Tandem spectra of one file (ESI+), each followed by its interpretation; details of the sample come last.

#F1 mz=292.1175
#1 70.0655   0.160 = C4H8N+
#2 91.0543   0.182 = C7H7+
#3 97.0286   0.420 = C5H5O2+
#4 112.0394   0.188 = C5H6NO2+
#5 120.0807   0.232 = C8H10N+
#6 122.0600   0.457 = C7H8NO+
#7 123.0440   0.225 = C7H7O2+
#8 143.0580   0.241
#9 156.0809   0.113 = C11H10N+
#10 198.0918   0.118 = C13H12NO+
#11 220.0061   0.204
#12 244.0959   0.251
#13 246.1119   0.346 = C14H16NO3+
#14 292.1167   1.000 = C15H18NO5+ precursor
Composition C15H18NO5+; not identified further. tR 0.5 min.

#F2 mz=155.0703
#1 72.9374   0.569
#2 90.9477   0.237
#3 95.0492   0.692 = C6H7O+
#4 95.0855   0.312
#5 97.0648   0.670 = C6H9O+
#6 99.0440   0.690 = C5H7O2+
#7 109.0648   0.440 = C7H9O+
#8 111.0441   0.264 = C6H7O2+
#9 112.0757   0.256
#10 113.9637   0.930
#11 123.0440   0.276 = C7H7O2+
#12 131.9743   0.486
#13 140.0468   1.000 = C7H8O3+•
#14 155.0704   0.383 = C8H11O3+ precursor
C8H11O3+; most likely C8H10O3 as [M+H]+. No structure assigned. Class: Phenols. tR 1.0 min.
Possible structures for C8H10O3 [M+H]+ (probability): 0.34 Syringol, COc1cccc(OC)c1O; 0.06 2,5-Dimethoxyphenol, COc1ccc(OC)c(O)c1; 0.04 2,4-Dimethoxyphenol, COc1ccc(O)c(OC)c1; 0.56 other

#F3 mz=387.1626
#1 75.8886   0.006
#2 84.0091   0.007
#3 107.0854   0.006
#4 118.0059   0.007
#5 203.0526   0.243 = C6H12NaO6+
#6 207.0993   0.135 = C10H16NaO3+
#7 225.1090   0.012 = C10H18NaO4+
#8 297.1282   0.014
#9 327.1415   0.012 = C14H24NaO7+
#10 333.7549   0.006
#11 369.1523   0.010 = C16H26NaO8+
#12 387.1622   1.000 = C16H28NaO9+ precursor
C16H28NaO9+; most likely C16H28O9 as [M+Na]+. No structure assigned. tR 1.1 min.

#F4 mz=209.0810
#1 70.0654   0.079
#2 103.0542   0.085 = C8H7+
#3 107.0491   0.060 = C7H7O+
#4 121.0648   0.175 = C8H9O+
#5 131.0492   0.170 = C9H7O+
#6 145.0282   0.040 = C9H5O2+
#7 149.0598   0.331 = C9H9O2+
#8 159.0442   0.181 = C10H7O2+
#9 162.0662   0.044
#10 177.0547   1.000 = C10H9O3+
#11 178.0593   0.065
#12 191.0693   0.055
#13 192.1384   0.039
#14 209.0795   0.294 = C11H13O4+ precursor
Composition C11H13O4+; not identified further. tR 0.4 min.

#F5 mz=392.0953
#1 59.0424   0.034
#2 123.0441   0.095 = C7H7O2+
#3 149.0234   0.090 = C8H5O3+
#4 181.0497   0.050 = C9H9O4+
#5 203.0527   0.177 = C6H12NaO6+
#6 230.0427   0.866 = C10H9NNaO4+
#7 231.0447   0.067
#8 392.0936   1.000 = C16H19NNaO9+ precursor
C16H19NNaO9+; most likely C16H19NO9 as [M+Na]+. No structure assigned. tR 0.5 min.
Possible structures for C16H19NO9 [M+Na]+ (probability): 0.16 O=C(O)CC1(OC2OC(CO)C(O)C(O)C2O)C(=O)Nc2ccccc21; 0.84 other

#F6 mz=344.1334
#1 70.0655   0.418 = C4H8N+
#2 97.0286   0.279 = C5H5O2+
#3 123.0443   0.191 = C7H7O2+
#4 136.0759   0.357 = C8H10NO+
#5 148.0758   0.365 = C9H10NO+
#6 164.0710   0.256 = C9H10NO2+
#7 165.0549   0.341 = C9H9O3+
#8 182.0812   0.510 = C9H12NO3+
#9 194.0811   0.217 = C10H12NO3+
#10 212.1035   0.252 = C11H16O4+•
#11 280.1185   0.493 = C14H18NO5+
#12 308.1126   0.558 = C15H18NO6+
#13 326.1237   1.000 = C15H20NO7+
#14 344.1357   0.783 = C15H22NO8+ precursor
Composition C15H22NO8+; not identified further. Class: Carboxylic acids and derivatives. tR 0.4 min.

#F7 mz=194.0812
#1 58.0656   0.101 = C3H8N+
#2 69.0338   0.274 = C4H5O+
#3 81.0337   0.066 = C5H5O+
#4 86.0602   0.144 = C4H8NO+
#5 87.0442   0.179 = C4H7O2+
#6 98.0601   0.156 = C5H8NO+
#7 108.0808   0.237 = C7H10N+
#8 109.0285   0.266 = C6H5O2+
#9 110.0601   0.114 = C6H8NO+
#10 125.0710   0.080
#11 135.0441   0.320 = C8H7O2+
#12 148.0756   0.120 = C9H10NO+
#13 176.0706   0.153 = C10H10NO2+
#14 194.0812   1.000 = C10H12NO3+ precursor
Composition C10H12NO3+; not identified further. tR 0.4 min.

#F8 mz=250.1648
#1 85.0286   0.027 = C4H5O2+
#2 87.0441   0.037
#3 97.0287   0.029
#4 100.1120   0.080 = C6H14N+
#5 123.0441   0.025
#6 164.0706   0.037
#7 176.0920   0.119 = C7H14NO4+
#8 177.0548   0.027
#9 214.1428   0.078
#10 232.0971   0.039
#11 232.1544   1.000 = C11H22NO4+
#12 233.1570   0.062
#13 250.1659   0.099 = C11H24NO5+ precursor
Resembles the [M+H]+ spectrum of *NC(C=O)C(O)C(O)C(O)CO with * = one 10:1 alkyl chain (m/z 318.2275); the precursor differs by -C5H8. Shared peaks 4, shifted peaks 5. Formula C11H23NO5, [M+H]+. The scaffold is a hypothesis. tR 0.4 min.

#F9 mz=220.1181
#1 56.9653   0.060
#2 69.0703   0.050 = C5H9+
#3 72.0447   0.095 = C3H6NO+
#4 85.0649   0.082 = C5H9O+
#5 90.0551   1.000 = C3H8NO2+
#6 98.0237   0.070 = C4H4NO2+
#7 103.0754   0.080 = C5H11O2+
#8 116.0343   0.179 = C4H6NO3+
#9 124.0758   0.128 = C7H10NO+
#10 142.0865   0.079 = C7H12NO2+
#11 151.0284   0.050
#12 184.0969   0.219 = C9H14NO3+
#13 202.1073   0.343 = C9H16NO4+
#14 220.1170   0.264 = C9H18NO5+ precursor
pantothenic acid, C9H17NO5, [M+H]+, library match (level 2). SMILES CC(C)(CO)C(O)C(=O)NCCC(=O)O. (Organic oxygen compounds / Organooxygen compounds). tR 0.5 min.

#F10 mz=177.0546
#1 56.9652   0.016
#2 89.0598   0.060
#3 91.0542   0.020 = C7H7+
#4 93.0699   0.017 = C7H9+
#5 105.0697   0.015 = C8H9+
#6 117.0331   0.016 = C8H5O+
#7 121.0651   0.028 = C8H9O+
#8 131.0854   0.020
#9 149.0597   0.212 = C9H9O2+
#10 149.0959   0.016
#11 151.0395   0.027 = C8H7O3+
#12 160.0757   0.016
#13 162.0312   0.315 = C9H6O3+•
#14 177.0547   1.000 = C10H9O3+ precursor
Composition C10H9O3+; not identified further. tR 0.8 min.

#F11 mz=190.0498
#1 70.0654   0.020
#2 88.0394   0.027
#3 144.1020   0.195
#4 162.0550   1.000 = C9H8NO2+
#5 163.0587   0.040
#6 171.0628   0.025
#7 190.0499   0.716 = C10H8NO3+ precursor
C10H8NO3+; most likely C10H7NO3 as [M+H]+. No structure assigned. Class: Quinolines and derivatives. tR 0.4 min.
Possible structures for C10H7NO3 [M+H]+ (probability): 0.30 Kynurenic acid, O=C(O)c1cc(=O)c2ccccc2[nH]1; 0.04 8-hydroxy-2-quinolinecarboxylic acid, O=C(O)c1ccc2cccc(O)c2n1; 0.66 other

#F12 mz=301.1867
#1 60.0562   0.080
#2 70.0655   0.266 = C4H8N+
#3 85.0288   0.074
#4 87.0442   0.106
#5 112.0872   0.105 = C5H10N3+
#6 116.0706   0.181 = C5H10NO2+
#7 127.0754   0.694 = C7H11O2+
#8 158.0924   0.248 = C6H12N3O2+
#9 175.1189   0.483 = C6H15N4O2+
#10 223.1439   0.053 = C12H19N2O2+
#11 231.0522   0.087
#12 241.1543   0.059 = C12H21N2O3+
#13 269.0803   0.077
#14 301.1881   1.000 = C13H25N4O4+ precursor
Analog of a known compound (CCCC=CC(=O)NC(CCCNC(=N)N)C(=O)O); mass difference +30.0106, +CH2O. (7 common, 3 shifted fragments) That gives C13H24N4O4 ([M+H]+). Treat the relationship as a lead only. tR 1.0 min.

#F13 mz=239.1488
#1 89.0598   1.000 = C4H9O2+
#2 107.0704   0.024
#3 133.0859   0.321 = C6H13O3+
#4 151.0962   0.023
#5 177.1122   0.029
#6 239.1483   0.041 = C10H23O6+ precursor
Composition C10H23O6+; not identified further. Class: Organooxygen compounds. May be an in-source fragment. tR 0.8 min.

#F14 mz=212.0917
#1 70.0655   0.154 = C4H8N+
#2 86.0601   0.390 = C4H8NO+
#3 87.0442   0.076 = C4H7O2+
#4 95.0492   0.076 = C6H7O+
#5 97.0284   0.598 = C5H5O2+
#6 98.0601   0.904 = C5H8NO+
#7 123.0441   0.106 = C7H7O2+
#8 152.0707   0.110 = C8H10NO2+
#9 166.0862   0.407 = C9H12NO2+
#10 176.0707   0.086 = C10H10NO2+
#11 179.0340   0.130
#12 182.0813   0.100 = C9H12NO3+
#13 194.0812   1.000 = C10H12NO3+
#14 212.0910   0.881 = C10H14NO4+ precursor
Composition C10H14NO4+; not identified further. tR 0.4 min.

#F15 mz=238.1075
#1 70.0654   0.105 = C4H8N+
#2 87.0442   0.259 = C4H7O2+
#3 108.0810   0.084 = C7H10N+
#4 124.0757   0.074 = C7H10NO+
#5 150.0913   0.070 = C9H12NO+
#6 152.0709   0.203 = C8H10NO2+
#7 178.0858   0.179 = C10H12NO2+
#8 192.0657   0.066 = C10H10NO3+
#9 192.0868   0.084
#10 192.1014   0.103 = C11H14NO2+
#11 196.0971   0.114 = C10H14NO3+
#12 220.0610   0.065
#13 220.0961   0.394 = C12H14NO3+
#14 238.1079   1.000 = C12H16NO4+ precursor
Composition C12H16NO4+; not identified further. tR 0.4 min.

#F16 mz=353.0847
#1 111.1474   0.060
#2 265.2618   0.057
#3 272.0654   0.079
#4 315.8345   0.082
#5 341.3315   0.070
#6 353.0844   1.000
Unknown. tR 1.0 min.

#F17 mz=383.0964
#1 100.0478   0.020
#2 106.1003   0.019
#3 185.0420   0.236 = C6H10NaO5+
#4 189.0440   0.024
#5 208.1791   0.020
#6 221.0431   0.164 = C9H10NaO5+
#7 383.0944   1.000 = C15H20NaO10+ precursor
C15H20NaO10+; most likely C15H20O10 as [M+Na]+. No structure assigned. tR 0.7 min.
Possible structures for C15H20O10 [M+Na]+ (probability): 0.14 Glucosyringic acid, COc1cc(C(=O)O)cc(OC)c1OC1OC(CO)C(O)C(O)C1O; 0.08 Benzoic acid + 1O, 2MeO, O-Hex, COc1cc(C(=O)OC2OC(CO)C(O)C(O)C2O)cc(OC)c1O; 0.03 COc1cc(C(=O)OC2OC(CO)C(O)C(O)C2O)cc(O)c1OC; 0.75 other

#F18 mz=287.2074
#1 60.0560   0.198
#2 70.0654   0.230 = C4H8N+
#3 72.0810   0.073 = C4H10N+
#4 104.1069   0.078 = C5H14NO+
#5 114.1026   0.151 = C5H12N3+
#6 130.0978   0.222 = C5H12N3O+
#7 158.0925   0.063 = C6H12N3O2+
#8 182.1543   0.584 = C11H20NO+
#9 184.1698   0.257 = C11H22NO+
#10 228.1590   0.158 = C12H22NO3+
#11 241.0754   0.058
#12 259.0840   0.055
#13 270.1816   0.084 = C13H24N3O3+
#14 287.2077   1.000 = C13H27N4O3+ precursor
C13H27N4O3+; most likely C13H26N4O3 as [M+H]+. No structure assigned. Class: Carboxylic acids and derivatives. tR 1.2 min.

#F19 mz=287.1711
#1 60.0561   0.108
#2 70.0655   0.265 = C4H8N+
#3 99.0441   0.147 = C5H7O2+
#4 112.0870   0.148 = C5H10N3+
#5 113.0597   0.542 = C6H9O2+
#6 115.0867   0.073 = C5H11N2O+
#7 116.0707   0.170 = C5H10NO2+
#8 158.0925   0.325 = C6H12N3O2+
#9 175.1191   0.425 = C6H15N4O2+
#10 189.0070   0.103
#11 209.1284   0.090 = C11H17N2O2+
#12 252.1346   0.080
#13 269.1602   0.066 = C12H21N4O3+
#14 287.1713   1.000 = C12H23N4O4+ precursor
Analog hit: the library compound | CCC=CC(=O)NC(CCCNC(=N)N)C(=O)O | [M+H]+ | delta +30.0106 | +CH2O. 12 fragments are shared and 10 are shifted. Formula C12H22N4O4, [M+H]+. Treat the relationship as a lead only. tR 0.5 min.

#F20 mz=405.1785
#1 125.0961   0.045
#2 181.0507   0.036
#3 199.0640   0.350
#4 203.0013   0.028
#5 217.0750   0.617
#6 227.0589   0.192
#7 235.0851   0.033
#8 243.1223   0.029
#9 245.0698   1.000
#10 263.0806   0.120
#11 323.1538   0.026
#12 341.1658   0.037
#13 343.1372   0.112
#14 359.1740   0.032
No annotation. tR 0.9 min.

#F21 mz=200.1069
#1 56.9652   0.009
#2 93.0573   0.058 = C6H7N+•
#3 94.0652   0.108 = C6H8N+
#4 95.0492   0.026 = C6H7O+
#5 106.0652   0.024 = C7H8N+
#6 107.0492   0.250 = C7H7O+
#7 108.0527   0.006
#8 109.0649   0.007
#9 140.0468   0.040
#10 141.0500   0.013
#11 154.0860   0.007
#12 155.0703   0.009
#13 182.0969   0.020 = C13H12N+
#14 200.1071   1.000 = C13H14NO+ precursor
C13H14NO+; most likely C13H13NO as [M+H]+. No structure assigned. tR 0.9 min.

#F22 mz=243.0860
#1 123.0440   0.150 = C7H7O2+
#2 137.0598   0.196 = C8H9O2+
#3 140.0468   0.638 = C7H8O3+•
#4 155.0703   1.000 = C8H11O3+
#5 165.0544   0.141 = C9H9O3+
#6 181.0496   0.646 = C9H9O4+
#7 185.0484   0.214
#8 193.0494   0.247 = C10H9O4+
#9 203.0592   0.249
#10 207.0646   0.276 = C11H11O4+
#11 215.0590   0.635
#12 225.0757   0.188 = C11H13O5+
#13 233.0694   0.332
#14 243.0851   0.141 = C11H15O6+ precursor
C11H15O6+; most likely C11H14O6 as [M+H]+. No structure assigned. Class: Organooxygen compounds. tR 1.0 min.
Possible structures for C11H14O6 [M+H]+ (probability): 0.43 2,3-dihydroxy-1-(4-hydroxy-3,5-dimethoxyphenyl)propan-1-one, COc1cc(C(=O)C(O)CO)cc(OC)c1O; 0.04 COc1cc(C(=O)C(O)CO)cc(CO)c1O; 0.53 other

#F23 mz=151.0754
#1 67.0546   0.292 = C5H7+
#2 81.0701   0.227 = C6H9+
#3 93.0700   0.265 = C7H9+
#4 95.0492   0.493 = C6H7O+
#5 95.0856   0.592 = C7H11+
#6 105.0700   1.000 = C8H9+
#7 106.0369   0.437
#8 107.9599   0.359
#9 109.0649   0.549 = C7H9O+
#10 123.0442   0.249 = C7H7O2+
#11 123.0805   0.701 = C8H11O+
#12 133.0648   0.866 = C9H9O+
#13 141.0547   0.314
#14 151.0756   0.941 = C9H11O2+ precursor
Composition C9H11O2+; not identified further. tR 1.1 min.

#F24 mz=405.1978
#1 86.0966   1.000 = C5H12N+
#2 88.0396   0.033
#3 126.0548   0.026
#4 144.0654   0.160 = C6H10NO3+
#5 171.0766   0.031
#6 189.0872   0.140 = C7H13N2O4+
#7 189.1235   0.331 = C8H17N2O3+
#8 191.0589   0.030
#9 199.0713   0.146 = C8H11N2O4+
#10 207.0323   0.032
#11 217.0826   0.092 = C8H13N2O5+
#12 271.0185   0.074
#13 284.1595   0.036
#14 312.1563   0.092 = C14H22N3O5+
C16H29N4O8+; most likely C16H28N4O8 as [M+H]+. No structure assigned. Class: Polypeptides. tR 0.6 min.
Possible structures for C16H28N4O8 [M+H]+ (probability): 0.14 CC(C)CC(NC(=O)C(NC(=O)C(N)CC(=O)O)C(C)O)C(=O)NCC(=O)O (in silico); 0.04 CCC(C)C(NC(=O)C(NC(=O)C(N)CC(=O)O)C(C)O)C(=O)NCC(=O)O (in silico); 0.82 other

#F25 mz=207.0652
#1 115.0541   0.060 = C9H7+
#2 122.0963   0.055
#3 123.0442   0.347 = C7H7O2+
#4 133.0648   0.080 = C9H9O+
#5 143.0491   0.215 = C10H7O+
#6 147.0441   0.149 = C9H7O2+
#7 148.9898   0.055
#8 161.0598   1.000 = C10H9O2+
#9 161.0964   0.049
#10 165.0551   0.069 = C9H9O3+
#11 177.0549   0.174 = C10H9O3+
#12 179.0706   0.213 = C10H11O3+
#13 189.0551   0.161 = C11H9O3+
#14 207.0648   0.421 = C11H11O4+ precursor
Composition C11H11O4+; not identified further. tR 0.6 min.

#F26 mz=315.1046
#1 70.0655   0.102 = C4H8N+
#2 86.0968   0.021 = C5H12N+
#3 95.0497   0.018 = C6H7O+
#4 97.0285   0.023 = C5H5O2+
#5 112.0869   0.020 = C5H10N3+
#6 121.0649   0.185
#7 122.0681   0.026
#8 123.0442   0.072
#9 147.0815   0.022
#10 163.0393   0.080
#11 165.0911   0.271
#12 203.0535   0.026
#13 297.0962   0.059
#14 315.1047   1.000 = C10H15N6O6+ precursor
Level 4: C10H14N6O6 | [M+H]+. tR 0.5 min.

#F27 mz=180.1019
#1 93.0699   0.037 = C7H9+
#2 119.0492   0.052 = C8H7O+
#3 121.0647   0.049 = C8H9O+
#4 122.0601   0.064 = C7H8NO+
#5 134.0600   0.033 = C8H8NO+
#6 134.0965   0.035 = C9H12N+
#7 135.0804   0.030 = C9H11O+
#8 137.0597   0.030 = C8H9O2+
#9 147.0440   0.073
#10 149.0591   0.031 = C9H9O2+
#11 156.9846   0.030
#12 162.0544   0.033
#13 162.0913   0.196 = C10H12NO+
#14 180.1018   1.000 = C10H14NO2+ precursor
Composition C10H14NO2+; not identified further. tR 0.4 min.

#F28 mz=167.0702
#1 79.0544   0.579 = C6H7+
#2 81.0701   0.273 = C6H9+
#3 93.0700   0.405 = C7H9+
#4 107.0492   0.583 = C7H7O+
#5 107.0856   0.602
#6 109.0649   0.660 = C7H9O+
#7 121.0648   0.772 = C8H9O+
#8 125.0598   0.547 = C7H9O2+
#9 125.0962   0.404
#10 135.0442   0.393 = C8H7O2+
#11 139.0756   0.290 = C8H11O2+
#12 149.0599   1.000 = C9H9O2+
#13 149.0961   0.405
#14 167.0704   0.980 = C9H11O3+ precursor
Composition C9H11O3+; not identified further. tR 0.9 min.

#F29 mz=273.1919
#1 60.0561   0.357
#2 70.0655   0.369 = C4H8N+
#3 72.0811   0.146 = C4H10N+
#4 112.0868   0.114 = C5H10N3+
#5 114.1026   0.174 = C5H12N3+
#6 116.0706   0.101 = C5H10NO2+
#7 130.0975   0.242 = C5H12N3O+
#8 158.0929   0.130 = C6H12N3O2+
#9 168.1385   0.784 = C10H18NO+
#10 170.1541   0.318 = C10H20NO+
#11 214.1443   0.265 = C11H20NO3+
#12 238.1541   0.103
#13 256.1669   0.121
#14 273.1920   1.000 = C12H25N4O3+ precursor
C12H25N4O3+; most likely C12H24N4O3 as [M+H]+. No structure assigned. Class: Carboxylic acids and derivatives. tR 0.5 min.

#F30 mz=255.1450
#1 70.0655   0.286 = C4H8N+
#2 98.0601   0.201 = C5H8NO+
#3 110.0600   0.207 = C6H8NO+
#4 113.0708   0.094 = C5H9N2O+
#5 149.1074   0.144 = C9H13N2+
#6 150.0914   0.156 = C9H12NO+
#7 152.1071   0.264 = C9H14NO+
#8 193.0974   0.356 = C10H13N2O2+
#9 195.1129   0.413 = C10H15N2O2+
#10 196.0969   0.639 = C10H14NO3+
#11 237.0718   0.069
#12 237.1348   0.104 = C11H17N4O2+
#13 238.1194   0.121 = C11H16N3O3+
#14 255.1452   1.000 = C11H19N4O3+ precursor
C11H19N4O3+; most likely C11H18N4O3 as [M+H]+. No structure assigned. Class: Carboxylic acids and derivatives. tR 0.5 min.

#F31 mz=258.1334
#1 70.0655   0.122 = C4H8N+
#2 71.0494   0.074 = C4H7O+
#3 81.0336   0.112 = C5H5O+
#4 86.0965   0.199 = C5H12N+
#5 97.0285   0.490 = C5H5O2+
#6 104.1070   0.241 = C5H14NO+
#7 112.0393   0.306 = C5H6NO2+
#8 143.0578   0.335
#9 164.1071   0.242 = C10H14NO+
#10 168.1019   0.076 = C9H14NO2+
#11 182.1177   0.081 = C10H16NO2+
#12 210.1127   0.259 = C11H16NO3+
#13 212.1282   0.630 = C11H18NO3+
#14 258.1332   1.000 = C12H20NO5+ precursor
Composition C12H20NO5+; not identified further. Class: Carboxylic acids and derivatives. tR 0.4 min.

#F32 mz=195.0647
#1 79.0545   0.133 = C6H7+
#2 107.0492   0.237 = C7H7O+
#3 121.0649   0.117 = C8H9O+
#4 125.0598   0.109 = C7H9O2+
#5 133.0285   0.383 = C8H5O2+
#6 135.0442   0.593 = C8H7O2+
#7 137.0599   0.106 = C8H9O2+
#8 149.0600   0.202 = C9H9O2+
#9 150.0313   0.241 = C8H6O3+•
#10 153.0547   0.189 = C8H9O3+
#11 163.0391   0.127 = C9H7O3+
#12 165.0548   1.000 = C9H9O3+
#13 177.0548   0.194 = C10H9O3+
#14 195.0645   0.207 = C10H11O4+ precursor
Composition C10H11O4+; not identified further. tR 0.7 min.

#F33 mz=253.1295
#1 70.0655   0.491 = C4H8N+
#2 112.0870   0.158 = C5H10N3+
#3 120.0808   0.148 = C8H10N+
#4 122.0965   0.320 = C8H12N+
#5 147.0916   0.116 = C9H11N2+
#6 150.0912   0.100 = C9H12NO+
#7 165.1025   0.229 = C9H13N2O+
#8 166.0863   0.328 = C9H12NO2+
#9 181.1448   0.117 = C9H17N4+
#10 191.0824   0.101 = C10H11N2O2+
#11 208.1092   0.108 = C10H14N3O2+
#12 230.9949   0.106
#13 236.1037   0.238 = C11H14N3O3+
#14 253.1292   1.000 = C11H17N4O3+ precursor
C11H17N4O3+; most likely C11H16N4O3 as [M+H]+. No structure assigned. tR 0.6 min.

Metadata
Instrument: Q Exactive
Study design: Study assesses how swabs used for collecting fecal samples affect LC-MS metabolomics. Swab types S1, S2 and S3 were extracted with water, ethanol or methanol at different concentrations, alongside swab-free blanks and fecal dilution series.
Method: C18 RP-UHPLC Q Exactive positive
Run type: blank
Project: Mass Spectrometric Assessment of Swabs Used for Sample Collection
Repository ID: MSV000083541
